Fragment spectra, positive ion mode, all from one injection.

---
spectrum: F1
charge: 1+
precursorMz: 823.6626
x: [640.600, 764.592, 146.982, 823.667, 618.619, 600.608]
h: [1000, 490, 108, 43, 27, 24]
C46H93N2NaO6P+; most likely C46H93N2O6P as [M+Na]+. No structure assigned. Likely class: Sphingolipids. (p = 0.92). Retention time: 1425 s.
Assigned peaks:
  146.982: C2H5NaO4P+
  764.592: C43H84NNaO6P+ loss of C3H9N
  823.667: C46H93N2NaO6P+ precursor

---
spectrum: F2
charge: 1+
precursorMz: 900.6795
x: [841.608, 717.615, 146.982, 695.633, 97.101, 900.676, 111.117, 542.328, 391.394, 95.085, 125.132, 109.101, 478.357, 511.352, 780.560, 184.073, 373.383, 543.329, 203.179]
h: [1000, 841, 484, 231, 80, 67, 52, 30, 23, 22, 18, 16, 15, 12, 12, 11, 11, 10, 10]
C52H96NNaO7P+; most likely C52H96NO7P as [M+Na]+. No structure assigned. Likely class: Glycerophospholipids. (p = 0.96). Retention time: 1436 s.
Assigned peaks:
  97.101: C7H13+
  111.117: C8H15+
  146.982: C2H5NaO4P+
  695.633: C47H83O3+
  841.608: C49H87NaO7P+ loss of C3H9N
  900.676: C52H96NNaO7P+ precursor

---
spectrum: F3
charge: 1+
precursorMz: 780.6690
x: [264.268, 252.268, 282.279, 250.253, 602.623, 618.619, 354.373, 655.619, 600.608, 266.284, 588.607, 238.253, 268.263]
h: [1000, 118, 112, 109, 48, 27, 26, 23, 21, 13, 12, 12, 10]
C47H90NO7+; most likely C47H91NO8 as [M+H-H2O]+. No structure assigned. Likely class: Sphingolipids. (p = 0.99). Retention time: 1439 s.
Assigned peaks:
  250.253: C17H32N+
  252.268: C17H34N+
  264.268: C18H34N+
  282.279: C18H36NO+
  602.623: C41H80NO+ loss of C6H10O6

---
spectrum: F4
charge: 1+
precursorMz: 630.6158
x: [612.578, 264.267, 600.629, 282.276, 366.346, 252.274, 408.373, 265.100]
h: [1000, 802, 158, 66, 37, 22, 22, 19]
Fragments are those of a ceramide. Mass fits Cer 18:1;O2/24:1, C42H81NO3, as [M+H-H2O]+. Retention time: 1461 s.
Assigned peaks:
  264.267: C18H34N+

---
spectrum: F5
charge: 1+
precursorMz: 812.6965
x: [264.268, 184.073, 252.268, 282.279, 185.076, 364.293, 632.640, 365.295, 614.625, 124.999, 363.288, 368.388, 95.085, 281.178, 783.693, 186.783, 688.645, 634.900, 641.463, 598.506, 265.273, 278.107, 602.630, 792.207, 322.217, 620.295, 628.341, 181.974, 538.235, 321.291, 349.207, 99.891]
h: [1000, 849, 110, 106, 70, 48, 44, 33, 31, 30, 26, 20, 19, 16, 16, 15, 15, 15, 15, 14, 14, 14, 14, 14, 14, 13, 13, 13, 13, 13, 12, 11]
hexosylceramide; HexCer 18:1;O2/24:0; C48H93NO8; [M+H]+. Retention time: 1462 s.
Assigned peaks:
  252.268: C17H34N+
  264.268: C18H34N+
  282.279: C18H36NO+

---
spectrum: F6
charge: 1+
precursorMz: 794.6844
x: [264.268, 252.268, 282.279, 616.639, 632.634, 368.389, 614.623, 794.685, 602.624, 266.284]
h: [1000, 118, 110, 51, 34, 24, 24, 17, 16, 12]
C48H92NO7+; most likely C48H93NO8 as [M+H-H2O]+. No structure assigned. (p = 0.99). Retention time: 1464 s.
Assigned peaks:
  252.268: C17H34N+
  264.268: C18H34N+
  282.279: C18H36NO+
  616.639: C42H82NO+ loss of C6H10O6
  794.685: C48H92NO7+ precursor

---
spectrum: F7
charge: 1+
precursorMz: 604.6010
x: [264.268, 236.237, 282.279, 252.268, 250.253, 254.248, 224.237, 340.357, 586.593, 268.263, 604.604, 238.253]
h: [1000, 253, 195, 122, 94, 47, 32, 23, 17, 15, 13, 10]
Head-group and chain ions give ceramide: Cer 18:1;O2/22:0, C40H79NO3, [M+H-H2O]+. Retention time: 1467 s.
Assigned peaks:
  236.237: C16H30N+
  250.253: C17H32N+
  252.268: C17H34N+
  254.248: C16H32NO+
  264.268: C18H34N+
  282.279: C18H36NO+
  604.604: C40H78NO2+ precursor

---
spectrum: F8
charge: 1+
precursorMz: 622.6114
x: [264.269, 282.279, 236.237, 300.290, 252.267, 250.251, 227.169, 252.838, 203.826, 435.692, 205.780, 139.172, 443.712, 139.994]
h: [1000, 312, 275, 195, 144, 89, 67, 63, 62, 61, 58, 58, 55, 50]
Cer 18:1;O2/22:0, C40H79NO3, [M+H]+; ceramide by its class-specific fragments. Retention time: 1467 s.
Assigned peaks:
  236.237: C16H30N+
  264.269: C18H34N+
  282.279: C18H36NO+
  300.290: C18H38NO2+

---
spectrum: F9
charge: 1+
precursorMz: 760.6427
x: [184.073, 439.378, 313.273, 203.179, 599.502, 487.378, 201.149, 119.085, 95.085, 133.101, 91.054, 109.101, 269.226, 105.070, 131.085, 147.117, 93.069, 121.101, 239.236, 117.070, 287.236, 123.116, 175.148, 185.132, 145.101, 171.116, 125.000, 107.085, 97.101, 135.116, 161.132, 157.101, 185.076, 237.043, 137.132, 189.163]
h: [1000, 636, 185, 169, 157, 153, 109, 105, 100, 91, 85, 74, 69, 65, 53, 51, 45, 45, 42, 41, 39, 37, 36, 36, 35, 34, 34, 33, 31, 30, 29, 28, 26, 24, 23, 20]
Level 3: TG 44:4 | C47H82O6 | [M+NH4]+. Retention time: 1508 s.
Assigned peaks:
  91.054: C7H7+
  93.069: C7H9+
  95.085: C7H11+
  105.070: C8H9+
  109.101: C8H13+
  117.070: C9H9+
  119.085: C9H11+
  121.101: C9H13+
  131.085: C10H11+
  133.101: C10H13+
  147.117: C11H15+
  201.149: C11H21O3+
  203.179: C15H23+
  239.236: C16H31O+
  269.226: C20H29+
  313.273: C19H37O3+
  439.378: C27H51O4+
  487.378: C31H51O4+
  599.502: C39H67O4+ loss of C8H19NO2

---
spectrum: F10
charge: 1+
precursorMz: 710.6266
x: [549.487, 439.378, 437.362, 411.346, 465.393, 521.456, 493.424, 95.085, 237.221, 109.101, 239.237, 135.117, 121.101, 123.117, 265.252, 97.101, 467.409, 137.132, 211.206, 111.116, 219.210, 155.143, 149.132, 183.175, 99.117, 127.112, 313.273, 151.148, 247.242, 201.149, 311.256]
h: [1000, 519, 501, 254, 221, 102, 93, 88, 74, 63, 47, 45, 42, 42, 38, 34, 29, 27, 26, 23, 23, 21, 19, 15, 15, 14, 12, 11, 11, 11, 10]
Lipid: TG 40:1 (C43H80O6, [M+NH4]+). Retention time: 1510 s.
Assigned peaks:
  95.085: C7H11+
  109.101: C8H13+
  121.101: C9H13+
  123.117: C9H15+
  135.117: C10H15+
  237.221: C16H29O+
  239.237: C16H31O+
  411.346: C25H47O4+
  437.362: C27H49O4+
  439.378: C27H51O4+
  465.393: C29H53O4+
  493.424: C31H57O4+
  521.456: C33H61O4+ loss of C10H23NO2
  549.487: C35H65O4+ loss of C8H19NO2

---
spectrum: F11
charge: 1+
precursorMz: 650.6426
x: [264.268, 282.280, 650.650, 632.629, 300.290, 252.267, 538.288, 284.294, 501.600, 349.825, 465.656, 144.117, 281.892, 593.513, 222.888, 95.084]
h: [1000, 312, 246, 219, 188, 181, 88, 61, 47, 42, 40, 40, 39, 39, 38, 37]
Level 3: Cer 18:1;O2/24:0 | C42H83NO3 | [M+H]+. Retention time: 1513 s.
Assigned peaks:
  252.267: C17H34N+
  264.268: C18H34N+
  282.280: C18H36NO+
  284.294: C18H38NO+
  300.290: C18H38NO2+
  650.650: C42H84NO3+ precursor

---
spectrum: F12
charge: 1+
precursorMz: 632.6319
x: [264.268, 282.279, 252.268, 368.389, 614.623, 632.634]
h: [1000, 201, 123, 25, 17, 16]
The ion is C42H82NO2+. Likely class: Sphingolipids. (p = 1.00). Retention time: 1516 s.
Assigned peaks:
  252.268: C17H34N+
  264.268: C18H34N+
  282.279: C18H36NO+
  632.634: C42H82NO2+ precursor

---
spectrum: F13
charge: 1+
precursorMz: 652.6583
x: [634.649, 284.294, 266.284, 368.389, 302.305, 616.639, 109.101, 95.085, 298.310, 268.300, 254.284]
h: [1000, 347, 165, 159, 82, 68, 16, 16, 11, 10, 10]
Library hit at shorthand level: Cer 42:0;O2 | C42H85NO3 | [M+H]+. Sum composition; the individual chains are not resolved. Compound class: ceramide. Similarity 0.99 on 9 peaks. Retention time: 1532 s.
Assigned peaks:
  95.085: C7H11+
  109.101: C8H13+
  254.284: C17H36N+
  266.284: C18H36N+
  268.300: C18H38N+
  284.294: C18H38NO+
  302.305: C18H40NO2+
  368.389: C24H50NO+
  616.639: C42H82NO+ loss of 2 H2O
  634.649: C42H84NO2+ loss of H2O

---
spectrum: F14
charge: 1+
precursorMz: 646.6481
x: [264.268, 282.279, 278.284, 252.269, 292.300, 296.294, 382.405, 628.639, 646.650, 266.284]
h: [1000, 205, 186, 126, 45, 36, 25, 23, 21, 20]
Head-group and chain ions give ceramide: Cer 18:1;O2/25:0, C43H85NO3, [M+H-H2O]+. Double-bond positions are not determined. Retention time: 1536 s.
Assigned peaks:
  252.269: C17H34N+
  264.268: C18H34N+
  278.284: C19H36N+
  282.279: C18H36NO+
  292.300: C20H38N+
  646.650: C43H84NO2+ precursor

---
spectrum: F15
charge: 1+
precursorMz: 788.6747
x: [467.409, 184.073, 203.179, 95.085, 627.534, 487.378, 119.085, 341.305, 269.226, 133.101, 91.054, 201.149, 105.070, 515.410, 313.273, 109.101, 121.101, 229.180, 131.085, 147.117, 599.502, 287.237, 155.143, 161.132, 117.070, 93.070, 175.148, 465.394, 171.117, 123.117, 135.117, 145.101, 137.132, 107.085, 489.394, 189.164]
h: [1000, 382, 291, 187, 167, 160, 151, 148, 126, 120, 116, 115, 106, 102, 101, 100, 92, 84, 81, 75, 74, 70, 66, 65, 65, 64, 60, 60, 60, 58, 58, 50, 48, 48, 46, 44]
triacylglycerol; TG 46:4; C49H86O6; [M+NH4]+. Retention time: 1549 s.
Assigned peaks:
  91.054: C7H7+
  93.070: C7H9+
  95.085: C7H11+
  105.070: C8H9+
  107.085: C8H11+
  109.101: C8H13+
  117.070: C9H9+
  119.085: C9H11+
  121.101: C9H13+
  123.117: C9H15+
  131.085: C10H11+
  133.101: C10H13+
  135.117: C10H15+
  137.132: C10H17+
  145.101: C11H13+
  147.117: C11H15+
  155.143: C10H19O+
  161.132: C12H17+
  171.117: C13H15+
  175.148: C13H19+
  189.164: C14H21+
  201.149: C11H21O3+
  203.179: C15H23+
  229.180: C13H25O3+
  269.226: C20H29+
  287.237: C20H31O+
  313.273: C19H37O3+
  341.305: C21H41O3+
  465.394: C29H53O4+
  467.409: C29H55O4+
  487.378: C31H51O4+
  489.394: C31H53O4+
  515.410: C33H55O4+
  599.502: C39H67O4+ loss of C10H23NO2
  627.534: C41H71O4+ loss of C8H19NO2

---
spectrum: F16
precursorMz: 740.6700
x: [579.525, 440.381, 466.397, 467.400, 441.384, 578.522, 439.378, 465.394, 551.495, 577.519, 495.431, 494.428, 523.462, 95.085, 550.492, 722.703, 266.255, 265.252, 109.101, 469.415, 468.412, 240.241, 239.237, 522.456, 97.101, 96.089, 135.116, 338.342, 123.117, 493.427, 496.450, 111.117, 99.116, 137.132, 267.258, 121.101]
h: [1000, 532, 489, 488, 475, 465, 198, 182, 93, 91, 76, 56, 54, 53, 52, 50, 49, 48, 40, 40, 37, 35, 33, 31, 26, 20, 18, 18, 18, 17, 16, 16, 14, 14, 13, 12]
Unknown. Retention time: 1554 s.

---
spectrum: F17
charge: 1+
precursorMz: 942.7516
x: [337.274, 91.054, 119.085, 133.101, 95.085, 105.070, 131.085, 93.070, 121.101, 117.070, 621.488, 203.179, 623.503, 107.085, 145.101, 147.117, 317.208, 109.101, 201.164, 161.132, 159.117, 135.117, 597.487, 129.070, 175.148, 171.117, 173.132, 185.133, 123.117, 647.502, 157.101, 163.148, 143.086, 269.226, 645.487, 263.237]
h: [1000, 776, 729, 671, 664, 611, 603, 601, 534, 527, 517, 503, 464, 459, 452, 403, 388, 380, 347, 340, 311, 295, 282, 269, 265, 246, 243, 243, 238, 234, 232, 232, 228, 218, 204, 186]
[M+NH4]+ of TG 58:11, C61H96O6 (rule-based lipid annotation). Retention time: 1562 s.
Assigned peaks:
  91.054: C7H7+
  93.070: C7H9+
  95.085: C7H11+
  105.070: C8H9+
  107.085: C8H11+
  109.101: C8H13+
  117.070: C9H9+
  119.085: C9H11+
  121.101: C9H13+
  123.117: C9H15+
  129.070: C10H9+
  131.085: C10H11+
  133.101: C10H13+
  135.117: C10H15+
  143.086: C11H11+
  145.101: C11H13+
  147.117: C11H15+
  157.101: C12H13+
  159.117: C12H15+
  161.132: C12H17+
  163.148: C12H19+
  171.117: C13H15+
  173.132: C13H17+
  175.148: C13H19+
  185.133: C14H17+
  201.164: C15H21+
  203.179: C15H23+
  263.237: C18H31O+
  269.226: C20H29+
  337.274: C21H37O3+
  597.487: C39H65O4+
  621.488: C41H65O4+
  623.503: C41H67O4+
  645.487: C43H65O4+
  647.502: C43H67O4+

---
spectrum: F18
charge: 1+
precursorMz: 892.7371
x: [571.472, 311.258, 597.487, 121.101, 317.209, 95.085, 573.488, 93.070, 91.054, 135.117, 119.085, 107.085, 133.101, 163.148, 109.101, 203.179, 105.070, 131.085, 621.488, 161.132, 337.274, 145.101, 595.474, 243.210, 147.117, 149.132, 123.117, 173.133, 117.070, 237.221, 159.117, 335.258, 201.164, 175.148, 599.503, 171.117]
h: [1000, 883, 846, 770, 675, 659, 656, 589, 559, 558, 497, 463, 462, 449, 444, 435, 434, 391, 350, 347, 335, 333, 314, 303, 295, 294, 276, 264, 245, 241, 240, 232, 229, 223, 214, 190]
triacylglycerol; TG 54:8; C57H94O6; [M+NH4]+. Retention time: 1568 s.
Assigned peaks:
  91.054: C7H7+
  93.070: C7H9+
  95.085: C7H11+
  105.070: C8H9+
  107.085: C8H11+
  109.101: C8H13+
  117.070: C9H9+
  119.085: C9H11+
  121.101: C9H13+
  123.117: C9H15+
  131.085: C10H11+
  133.101: C10H13+
  135.117: C10H15+
  145.101: C11H13+
  147.117: C11H15+
  149.132: C11H17+
  159.117: C12H15+
  161.132: C12H17+
  163.148: C12H19+
  171.117: C13H15+
  173.133: C13H17+
  175.148: C13H19+
  201.164: C15H21+
  203.179: C15H23+
  237.221: C16H29O+
  243.210: C18H27+
  311.258: C19H35O3+
  335.258: C21H35O3+
  337.274: C21H37O3+
  571.472: C37H63O4+
  573.488: C37H65O4+
  597.487: C39H65O4+
  599.503: C39H67O4+
  621.488: C41H65O4+

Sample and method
Sample origin: Homo sapiens
Acquired on: LTQ Velos ETD
Preparation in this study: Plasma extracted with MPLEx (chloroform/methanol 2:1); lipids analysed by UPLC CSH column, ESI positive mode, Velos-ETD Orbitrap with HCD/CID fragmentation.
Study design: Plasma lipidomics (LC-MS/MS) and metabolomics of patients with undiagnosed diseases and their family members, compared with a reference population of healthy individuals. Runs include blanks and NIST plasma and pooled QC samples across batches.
Run details: material: blood plasma; method: LC-MS/MS lipidomics, positive mode; clinical group: undiagnosed disease network participant (proband or relative)
Project: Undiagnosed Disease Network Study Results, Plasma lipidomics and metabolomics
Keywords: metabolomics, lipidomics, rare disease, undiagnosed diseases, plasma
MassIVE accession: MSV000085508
